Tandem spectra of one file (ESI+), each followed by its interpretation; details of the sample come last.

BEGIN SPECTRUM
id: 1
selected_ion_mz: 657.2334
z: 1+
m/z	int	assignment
121.029	0.41	C7H5O2+
138.055	0.33	C7H8NO2+
144.065	0.24	C6H10NO3+
167.034	0.24	C8H7O4+
168.066	0.23	C8H10NO3+
186.076	0.31	C8H12NO4+
197.044	0.21	C9H9O5+
204.087	0.51	C8H14NO5+
274.091	1.00	C11H16NO7+
292.103	0.35	C11H18NO8+
END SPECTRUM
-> Ion formula C25H41N2O18+; adduct and structure open. Class: Organooxygen compounds. Estimated probability 1.00. Elutes at 3.1 min. Energy setting: 40.

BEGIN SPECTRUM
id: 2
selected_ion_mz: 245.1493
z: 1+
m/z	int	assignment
84.081	0.66	C5H10N+
125.107	0.07	C7H13N2+
128.075	0.06
130.086	0.26	C6H12NO2+
140.107	0.50	C8H14NO+
142.032	0.10
185.129	0.23	C9H17N2O2+ loss of C2H4O2
203.139	0.13	C9H19N2O3+ loss of C2H2O
227.108	0.08
245.150	1.00	C11H21N2O4+ precursor
END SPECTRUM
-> Likely formula C11H20N2O4 ([M+H]+, ion C11H21N2O4+). Estimated probability 0.97. Elutes at 3.1 min. Energy setting: 40.

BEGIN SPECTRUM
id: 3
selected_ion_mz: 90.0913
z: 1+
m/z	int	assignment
55.054	0.04
70.065	0.07
72.081	1.00	C4H10N+ loss of H2O
90.091	0.70	C4H12NO+ precursor
END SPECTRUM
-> Ion formula C4H12NO+; adduct and structure open. Class: Organonitrogen compounds. Possibly formed in the source. Estimated probability 1.00. Elutes at 3.1 min. Energy setting: 40.

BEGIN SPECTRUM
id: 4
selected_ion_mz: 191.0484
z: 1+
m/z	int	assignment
59.049	0.15	C3H7O+
73.065	0.05	C4H9O+
76.022	0.05	C2H6NS+
76.039	0.08	C2H6NO2+
88.021	1.00	C3H6NS+
135.117	0.05
149.023	0.14
150.027	0.38
174.022	0.06	C6H8NO3S+ loss of NH3
191.050	0.20	C6H11N2O3S+ precursor
END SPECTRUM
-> Likely formula C6H10N2O3S ([M+H]+, ion C6H11N2O3S+). Class: Carboxylic acids and derivatives. Estimated probability 0.92. Elutes at 3.1 min. Energy setting: 40.
Ranked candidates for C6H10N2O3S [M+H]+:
- 2-[[(4R)-1,3-thiazolidine-4-carbonyl]amino]acetic acid, O=C(O)CNC(=O)C1CSCN1 (in silico), p=0.19
- something else, p=0.81

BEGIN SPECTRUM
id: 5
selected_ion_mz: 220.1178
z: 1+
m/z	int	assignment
72.044	0.13	C3H6NO+
85.065	0.11	C5H9O+
90.055	1.00	C3H8NO2+
98.024	0.18	C4H4NO2+
116.034	0.14	C4H6NO3+
124.076	0.20	C7H10NO+ loss of C2H8O4
142.086	0.11	C7H12NO2+ loss of C2H6O3
184.097	0.25	C9H14NO3+ loss of 2 H2O
202.107	0.43	C9H16NO4+ loss of H2O
220.118	0.74	C9H18NO5+ precursor
END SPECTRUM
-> C9H17NO5, seen as [M+H]+. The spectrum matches pantothenic acid, CC(C)(CO)C(O)C(=O)NCCC(=O)O (MSI level 2). Stereochemistry is not determined. Class: Organic oxygen compounds > Organooxygen compounds. Elutes at 3.2 min. Energy setting: 40.

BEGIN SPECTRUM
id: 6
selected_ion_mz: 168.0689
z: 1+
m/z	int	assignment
58.065	0.03	C3H8N+
59.049	0.04	C3H7O+
89.060	0.11	C4H9O2+ loss of CH5NOS
95.060	0.07
108.011	0.06	C2H6NO2S+ loss of C3H8O
123.011	0.18	C3H7O3S+ loss of C2H7N
126.022	0.70	C2H8NO3S+ loss of C3H6
151.097	0.04
161.084	0.03
168.069	1.00	C5H14NO3S+ precursor
END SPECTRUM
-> Likely formula C5H13NO3S ([M+H]+, ion C5H14NO3S+). Estimated probability 0.90. Elutes at 3.2 min. Energy setting: 40.

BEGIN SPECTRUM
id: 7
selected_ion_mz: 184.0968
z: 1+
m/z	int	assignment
67.054	0.10	C5H7+
95.049	0.20	C6H7O+ loss of C3H7NO2
96.081	0.11	C6H10N+ loss of C3H4O3
98.096	0.04	C6H12N+ loss of C3H2O3
113.059	0.05	C6H9O2+ loss of C3H5NO
113.107	0.04
124.076	1.00	C7H10NO+ loss of C2H4O2
142.086	0.11	C7H12NO2+ loss of C2H2O
166.086	0.14	C9H12NO2+ loss of H2O
184.097	0.89	C9H14NO3+ precursor
END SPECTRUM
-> Ion formula C9H14NO3+; adduct and structure open. Estimated probability 1.00. Elutes at 3.2 min. Energy setting: 40.

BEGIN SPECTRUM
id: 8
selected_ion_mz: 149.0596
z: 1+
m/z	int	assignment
65.039	0.33	C5H5+ loss of C4H4O2
93.034	0.19	C6H5O+ loss of C3H4O
105.033	0.12	C7H5O+ loss of C2H4O
111.044	0.11	C6H7O2+ loss of C3H2
121.028	1.00	C7H5O2+ loss of C2H4
121.039	0.33
125.997	0.05
149.059	0.13	C9H9O2+ precursor
END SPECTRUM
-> Ion formula C9H9O2+; adduct and structure open. Estimated probability 1.00. Elutes at 3.3 min. Energy setting: 40.
Ranked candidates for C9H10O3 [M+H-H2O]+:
- Ethyl salicylate, CCOC(=O)c1ccccc1O, p=0.20
- 2-Ethoxybenzoic acid, CCOc1ccccc1C(=O)O, p=0.03
- something else, p=0.77

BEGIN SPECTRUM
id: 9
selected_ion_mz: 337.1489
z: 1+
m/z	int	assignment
55.054	0.05	C4H7+
71.049	0.43	C4H7O+
73.028	0.05	C3H5O2+
83.049	0.33	C5H7O+
101.023	0.22	C4H5O3+
101.060	0.16	C5H9O2+
201.055	0.06
201.076	1.00	C9H13O5+
319.138	0.18	C14H23O8+ loss of H2O
337.149	0.31	C14H25O9+ precursor
END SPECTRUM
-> Ion formula C14H25O9+; adduct and structure open. Estimated probability 0.94. Elutes at 3.4 min. Energy setting: 40.

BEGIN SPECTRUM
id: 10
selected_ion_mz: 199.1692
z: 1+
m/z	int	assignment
55.054	0.17	C4H7+
69.070	1.00	C5H9+
74.097	0.15
107.085	0.14	C8H11+ loss of C4H12O2
111.117	0.71	C8H15+ loss of C4H8O2
116.962	0.42
121.101	0.13	C9H13+ loss of C3H10O2
134.973	0.26
158.154	0.28
199.169	0.13	C12H23O2+ precursor
END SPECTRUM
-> Ion formula C12H23O2+; adduct and structure open. Estimated probability 1.00. Elutes at 3.5 min. Energy setting: 40.

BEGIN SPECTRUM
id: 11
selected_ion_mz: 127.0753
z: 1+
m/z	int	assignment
55.054	0.16	C4H7+ loss of C3H4O2
67.054	0.21	C5H7+ loss of C2H4O2
79.054	0.21	C6H7+ loss of CH4O2
81.070	1.00	C6H9+ loss of CH2O2
85.065	0.23	C5H9O+ loss of C2H2O
102.946	0.14
109.065	0.77	C7H9O+ loss of H2O
109.101	0.27
113.982	0.14
127.076	0.84	C7H11O2+ precursor
END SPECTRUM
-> Ion formula C7H11O2+; adduct and structure open. Estimated probability 1.00. Elutes at 3.5 min. Energy setting: 40.

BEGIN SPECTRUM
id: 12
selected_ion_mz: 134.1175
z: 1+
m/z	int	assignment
86.096	1.00	C5H12N+ loss of CH4O2
88.040	0.06
103.075	0.04	C5H11O2+ loss of CH5N
134.118	0.86	C6H16NO2+ precursor
END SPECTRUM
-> Ion formula C6H16NO2+; adduct and structure open. Estimated probability 0.99. Elutes at 3.6 min. Energy setting: 40.

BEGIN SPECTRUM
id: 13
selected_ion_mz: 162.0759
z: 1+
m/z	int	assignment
56.050	0.28	C3H6N+
74.060	0.91	C3H8NO+ loss of C3H4O3
84.044	0.49	C4H6NO+ loss of C2H6O3
102.055	0.58	C4H8NO2+ loss of C2H4O2
116.070	0.11	C5H10NO2+ loss of CH2O2
120.066	1.00	C4H10NO3+ loss of C2H2O
144.065	0.28	C6H10NO3+ loss of H2O
END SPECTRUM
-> Likely formula C6H11NO4 ([M+H]+, ion C6H12NO4+). Class: Carboxylic acids and derivatives. Estimated probability 0.99. Elutes at 3.6 min. Energy setting: 40.
Ranked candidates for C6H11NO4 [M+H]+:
- N-acetyl-threonine, CC(=O)NC(C(=O)O)C(C)O, p=0.35
- something else, p=0.65

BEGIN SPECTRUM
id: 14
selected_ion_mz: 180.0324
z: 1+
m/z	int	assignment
70.065	0.30	C4H8N+
80.049	0.16	C5H6N+ loss of H4O4S
82.065	0.06	C5H8N+ loss of H2O4S
89.060	0.08	C4H9O2+ loss of CHNO2S
98.060	0.10	C5H8NO+ loss of H2O3S
108.012	0.26	C2H6NO2S+ loss of C3H4O2
134.027	0.07	C4H8NO2S+ loss of CH2O2
152.037	0.19	C4H10NO3S+ loss of CO
152.107	0.10
180.032	1.00	C5H10NO4S+ precursor
END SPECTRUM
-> Ion formula C5H10NO4S+; adduct and structure open. Estimated probability 0.99. Elutes at 3.6 min. Energy setting: 40.

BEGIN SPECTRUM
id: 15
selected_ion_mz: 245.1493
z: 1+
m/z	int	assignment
84.081	0.63	C5H10N+
125.107	0.04
126.091	0.04	C7H12NO+
130.086	0.24	C6H12NO2+
139.123	0.05
140.107	0.54	C8H14NO+
185.128	0.18	C9H17N2O2+ loss of C2H4O2
203.139	0.11	C9H19N2O3+ loss of C2H2O
227.085	0.04
245.150	1.00	C11H21N2O4+ precursor
END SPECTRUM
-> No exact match. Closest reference: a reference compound, CCCNCCCCC(NC(C)=O)C(=O)O ([M+H]+ 231.1703), shifted by +13.9793 (+O -H2). (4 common, 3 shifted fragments) Formula C11H20N2O4, [M+H]+. Reads as CH2 oxidized to a carbonyl. Treat the relationship as a lead only. Elutes at 3.7 min. Energy setting: 40.

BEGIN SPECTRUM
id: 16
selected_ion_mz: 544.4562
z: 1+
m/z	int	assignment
57.070	0.62	C4H9+
71.085	0.24	C5H11+
81.070	0.19	C6H9+
84.072	0.15
85.101	0.24	C6H13+
95.085	0.21	C7H11+
127.112	0.18	C8H15O+
355.283	1.00	C21H39O4+
383.315	0.57	C23H43O4+
422.878	0.19
END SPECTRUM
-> Likely formula C31H58O6 ([M+NH4]+, ion C31H62NO6+). Class: Glycerolipids. Estimated probability 0.95. Elutes at 3.7 min. Energy setting: 40.

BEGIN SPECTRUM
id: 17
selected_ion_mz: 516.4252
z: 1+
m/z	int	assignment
57.070	0.55	C4H9+
67.054	0.08	C5H7+
71.085	0.09	C5H11+
95.085	0.09	C7H11+
109.101	0.12	C8H13+
127.112	0.32	C8H15O+
155.142	0.12
202.838	0.09
327.252	0.56	C19H35O4+
355.284	1.00	C21H39O4+
END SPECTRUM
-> Ion formula C29H58NO6+; adduct and structure open. Class: Glycerolipids. Estimated probability 1.00. Elutes at 3.7 min. Energy setting: 40.

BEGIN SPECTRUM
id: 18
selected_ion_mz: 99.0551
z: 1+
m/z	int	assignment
55.018	0.05	C3H3O+ loss of CH4N2
71.049	0.07
71.060	0.05	C3H7N2+ loss of CO
81.045	0.34	C4H5N2+ loss of H2O
82.029	0.09	C4H4NO+ loss of NH3
99.055	1.00	C4H7N2O+ precursor
END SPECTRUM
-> Ion formula C4H7N2O+; adduct and structure open. Estimated probability 1.00. Elutes at 3.8 min. Energy setting: 40.

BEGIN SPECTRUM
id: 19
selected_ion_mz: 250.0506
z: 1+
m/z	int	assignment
134.067	0.03
139.170	0.03
141.007	0.03
146.046	0.03
159.978	0.03
160.967	0.35	C3H6KO3S+ loss of C4H11NO
162.099	0.03
229.002	0.03
231.889	0.04
250.051	1.00	C7H17KNO4S+ precursor
END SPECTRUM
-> Ion formula C7H17KNO4S+; adduct and structure open. Another ion of the same compound would help confirm this. Estimated probability 0.94. Elutes at 3.8 min. Energy setting: 40.

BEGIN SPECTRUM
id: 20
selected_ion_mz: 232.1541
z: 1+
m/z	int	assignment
60.081	0.08	C3H10N+
85.028	1.00	C4H5O2+
144.102	0.03	C7H14NO2+ loss of C4H8O2
173.081	0.14	C8H13O4+ loss of C3H9N
232.154	0.51	C11H22NO4+ precursor
END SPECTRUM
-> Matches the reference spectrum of CAR 4:0: C11H22NO4, ion [M]+. Elutes at 3.8 min. Energy setting: 40.

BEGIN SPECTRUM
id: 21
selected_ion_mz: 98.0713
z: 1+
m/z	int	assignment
57.045	0.10	C2H5N2+ loss of C2H3N
70.065	0.12
81.045	0.46	C4H5N2+ loss of NH3
81.070	0.07
85.006	0.04
98.071	1.00	C4H8N3+ precursor
END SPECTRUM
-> Likely formula C4H7N3 ([M+H]+, ion C4H8N3+). Estimated probability 0.97. Elutes at 4.0 min. Energy setting: 40.

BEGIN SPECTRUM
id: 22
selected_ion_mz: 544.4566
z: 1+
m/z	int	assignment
57.070	0.38	C4H9+
71.085	0.20	C5H11+
95.086	0.24	C7H11+
136.062	0.34
155.143	0.18	C10H19O+
172.808	0.12
229.216	0.34	C14H29O2+
304.276	0.18
355.285	1.00	C21H39O4+
383.314	0.50	C23H43O4+
END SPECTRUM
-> Likely formula C31H58O6 ([M+NH4]+, ion C31H62NO6+). Class: Glycerolipids. Estimated probability 0.95. Elutes at 4.0 min. Energy setting: 40.

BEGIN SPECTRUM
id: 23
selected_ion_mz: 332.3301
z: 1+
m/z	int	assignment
58.065	0.24	C3H8N+
91.054	0.91	C7H7+
119.085	0.11	C9H11+
131.085	0.06	C10H11+
216.137	0.08
230.086	0.14
240.268	0.25	C16H34N+ loss of C7H8
244.134	0.39
304.296	0.06
332.330	1.00	C23H42N+ precursor
END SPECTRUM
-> Benzyl-dimethyl-tetradecylammonium, CCCCCCCCCCCCCC[N+](C)(C)Cc1ccccc1 or a close isomer (C23H42N, [M]+). Class: Benzene and substituted derivatives. Estimated probability 0.91. Elutes at 4.1 min. Energy setting: 40.
Ranked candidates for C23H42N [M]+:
- Benzyl-dimethyl-tetradecylammonium, CCCCCCCCCCCCCC[N+](C)(C)Cc1ccccc1, p=0.91
- something else, p=0.09

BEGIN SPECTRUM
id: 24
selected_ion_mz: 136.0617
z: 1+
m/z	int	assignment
71.083	0.01
94.040	0.01	C4H4N3+ loss of CH2N2
119.035	0.05	C5H3N4+ loss of NH3
136.062	1.00	C5H6N5+ precursor
END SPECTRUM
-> Ion formula C5H6N5+; adduct and structure open. Estimated probability 1.00. Elutes at 4.2 min. Energy setting: 40.

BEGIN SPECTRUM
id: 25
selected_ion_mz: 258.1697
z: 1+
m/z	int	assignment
58.065	0.59	C3H8N+
68.036	0.03
81.070	0.14	C6H9+
84.081	0.05	C5H10N+
112.050	0.23
123.117	0.19	C9H15+
143.156	0.03
212.095	0.03
213.098	0.07
258.170	1.00	C13H24NO4+ precursor
END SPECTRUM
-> Likely formula C13H23NO4 ([M+H]+, ion C13H24NO4+). Estimated probability 0.96. Elutes at 4.2 min. Energy setting: 40.
Ranked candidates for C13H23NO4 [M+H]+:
- 4-oxo-4-(2,2,6,6-tetramethylpiperidin-4-yl)oxybutanoic acid, CC1(C)CC(OC(=O)CCC(=O)O)CC(C)(C)N1, p=0.39
- COC(=O)CC(=O)OC1CC(C)(C)NC(C)(C)C1, p=0.07
- something else, p=0.54

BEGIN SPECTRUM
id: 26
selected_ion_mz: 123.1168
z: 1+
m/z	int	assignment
57.070	0.09	C4H9+ loss of C5H6
67.054	0.17	C5H7+ loss of C4H8
79.054	0.09	C6H7+ loss of C3H8
80.049	0.24
81.070	1.00	C6H9+ loss of C3H6
89.877	0.06
95.085	0.28	C7H11+ loss of C2H4
96.044	0.09
105.878	0.05
123.117	0.98	C9H15+ precursor
END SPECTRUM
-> Ion formula C9H15+; adduct and structure open. Estimated probability 1.00. Elutes at 4.3 min. Energy setting: 40.

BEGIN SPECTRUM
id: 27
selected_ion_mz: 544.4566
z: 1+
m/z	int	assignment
57.070	0.38	C4H9+
71.086	0.24	C5H11+
85.101	0.15	C6H13+
95.085	0.18	C7H11+
155.143	0.16	C10H19O+
161.891	0.11
232.183	0.18
232.205	0.12	C16H26N+
355.283	1.00	C21H39O4+
383.314	0.43	C23H43O4+
END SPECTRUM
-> Likely formula C31H58O6 ([M+NH4]+, ion C31H62NO6+). Class: Glycerolipids. Estimated probability 0.95. Elutes at 4.4 min. Energy setting: 40.

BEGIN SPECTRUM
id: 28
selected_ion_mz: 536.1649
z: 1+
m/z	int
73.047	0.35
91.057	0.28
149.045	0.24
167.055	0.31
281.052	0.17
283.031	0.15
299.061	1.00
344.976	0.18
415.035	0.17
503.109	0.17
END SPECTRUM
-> Unknown. Elutes at 4.5 min. Energy setting: 40.

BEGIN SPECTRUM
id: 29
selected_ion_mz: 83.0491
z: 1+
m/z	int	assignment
53.039	0.02
55.054	0.54	C4H7+ loss of CO
56.050	0.02
83.049	1.00	C5H7O+ precursor
END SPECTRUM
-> Ion formula C5H7O+; adduct and structure open. Estimated probability 1.00. Elutes at 4.6 min. Energy setting: 40.

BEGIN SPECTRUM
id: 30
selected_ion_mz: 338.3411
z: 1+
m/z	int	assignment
55.054	0.25	C4H7+
57.070	0.27	C4H9+
69.070	0.32	C5H9+
83.085	0.28	C6H11+
95.086	0.15	C7H11+
97.101	0.19	C7H13+
109.101	0.17	C8H13+
303.305	0.15	C22H39+ loss of H2O + NH3
321.315	0.15	C22H41O+ loss of NH3
338.341	1.00	C22H44NO+ precursor
END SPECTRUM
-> Likely formula C22H43NO ([M+H]+, ion C22H44NO+). Class: Fatty Acyls. Estimated probability 0.94. Elutes at 4.6 min. Energy setting: 40.

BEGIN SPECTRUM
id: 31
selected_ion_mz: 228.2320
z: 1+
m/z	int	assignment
55.054	0.02	C4H7+
57.070	0.02	C4H9+
62.060	0.07	C2H8NO+
69.070	0.18	C5H9+
83.086	0.05	C6H11+
88.076	0.01	C4H10NO+
97.101	0.03	C7H13+
111.117	0.03	C8H15+
210.113	0.02
228.232	1.00	C14H30NO+ precursor
END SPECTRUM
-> Likely formula C14H29NO ([M+H]+, ion C14H30NO+). Estimated probability 0.96. Elutes at 4.6 min. Energy setting: 40.

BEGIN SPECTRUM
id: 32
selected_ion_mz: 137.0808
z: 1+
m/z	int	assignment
55.054	0.14	C4H7+ loss of CH6O4
71.049	1.00	C4H7O+ loss of CH6O3
83.049	0.34	C5H7O+ loss of 3 H2O
89.060	0.10	C4H9O2+ loss of CH4O2
101.060	0.08	C5H9O2+ loss of 2 H2O
119.070	0.27	C5H11O3+ loss of H2O
END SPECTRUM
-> Ion formula C5H13O4+; adduct and structure open. Class: Organooxygen compounds. Estimated probability 1.00. Elutes at 4.6 min. Energy setting: 40.

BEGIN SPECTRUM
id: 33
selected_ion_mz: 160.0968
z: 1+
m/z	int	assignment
60.045	0.03	C2H6NO+
71.049	0.13	C4H7O+ loss of C3H7NO2
72.044	0.11	C3H6NO+ loss of C4H8O2
72.081	0.02	C4H10N+ loss of C3H4O3
82.065	0.02	C5H8N+ loss of C2H6O3
83.049	0.13	C5H7O+ loss of C2H7NO2
112.076	0.03	C6H10NO+ loss of CH4O2
116.107	0.02	C6H14NO+ loss of CO2
119.070	0.04	C5H11O3+ loss of C2H3N
160.097	1.00	C7H14NO3+ precursor
END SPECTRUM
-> Ion formula C7H14NO3+; adduct and structure open. Estimated probability 1.00. Elutes at 4.6 min. Energy setting: 40.

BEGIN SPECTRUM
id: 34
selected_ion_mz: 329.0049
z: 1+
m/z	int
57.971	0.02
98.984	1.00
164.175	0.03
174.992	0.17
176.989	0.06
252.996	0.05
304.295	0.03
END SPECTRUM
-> Not annotated. Elutes at 4.6 min. Energy setting: 40.

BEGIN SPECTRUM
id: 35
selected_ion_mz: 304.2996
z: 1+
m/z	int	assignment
58.065	0.12	C3H8N+
69.070	0.10	C5H9+
91.054	0.64	C7H7+
93.000	0.03
111.117	0.16	C8H15+
169.063	0.03
196.203	0.03
199.168	0.03
212.237	0.20	C14H30N+ loss of C7H8
304.300	1.00	C21H38N+ precursor
END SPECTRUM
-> Benzododecinium, CCCCCCCCCCCC[N+](C)(C)Cc1ccccc1 or a close isomer (C21H38N, [M]+). Class: Benzene and substituted derivatives. Estimated probability 0.93. Elutes at 4.6 min. Energy setting: 40.
Ranked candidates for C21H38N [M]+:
- Benzododecinium, CCCCCCCCCCCC[N+](C)(C)Cc1ccccc1, p=0.93
- something else, p=0.07

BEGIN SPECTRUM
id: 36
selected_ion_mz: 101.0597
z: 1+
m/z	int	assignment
55.054	0.10	C4H7+ loss of CH2O2
59.060	0.11
71.049	1.00	C4H7O+ loss of CH2O
83.049	0.28	C5H7O+ loss of H2O
101.060	0.18	C5H9O2+ precursor
END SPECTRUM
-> Ion formula C5H9O2+; adduct and structure open. Possibly formed in the source. Estimated probability 1.00. Elutes at 4.7 min. Energy setting: 40.

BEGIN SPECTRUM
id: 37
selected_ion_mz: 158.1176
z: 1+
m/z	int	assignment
57.070	0.04	C4H9+
58.065	0.03	C3H8N+
72.081	0.04	C4H10N+ loss of C4H6O2
75.935	0.04
102.091	0.13	C5H12NO+ loss of C3H4O
112.076	0.03	C6H10NO+ loss of C2H6O
114.091	0.11	C6H12NO+ loss of C2H4O
114.111	0.02
116.962	0.03
158.117	1.00	C8H16NO2+ precursor
END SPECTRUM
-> Ion formula C8H16NO2+; adduct and structure open. Estimated probability 0.98. Elutes at 4.7 min. Energy setting: 40.

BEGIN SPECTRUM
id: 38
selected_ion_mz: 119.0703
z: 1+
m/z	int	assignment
55.054	0.35	C4H7+ loss of CH2O2 + H2O
71.049	1.00	C4H7O+ loss of CH4O2
71.878	0.09
83.049	0.30	C5H7O+ loss of 2 H2O
91.054	0.14
98.951	0.09
END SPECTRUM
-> Ion formula C5H11O3+; adduct and structure open. Possibly formed in the source. Estimated probability 1.00. Elutes at 4.7 min. Energy setting: 40.

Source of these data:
Mass spectrometer: Thermo Q Exactive HF-X Orbitrap
Study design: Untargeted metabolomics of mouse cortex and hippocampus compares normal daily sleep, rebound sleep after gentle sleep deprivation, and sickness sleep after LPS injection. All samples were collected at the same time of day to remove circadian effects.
Method: data-dependent MS/MS, positive mode
Run type: pooled QC
Run details: material: Brain; chromatography: HILIC; SeQuant ZIC- pHILIC (150 x 2.1mm,5um)
Data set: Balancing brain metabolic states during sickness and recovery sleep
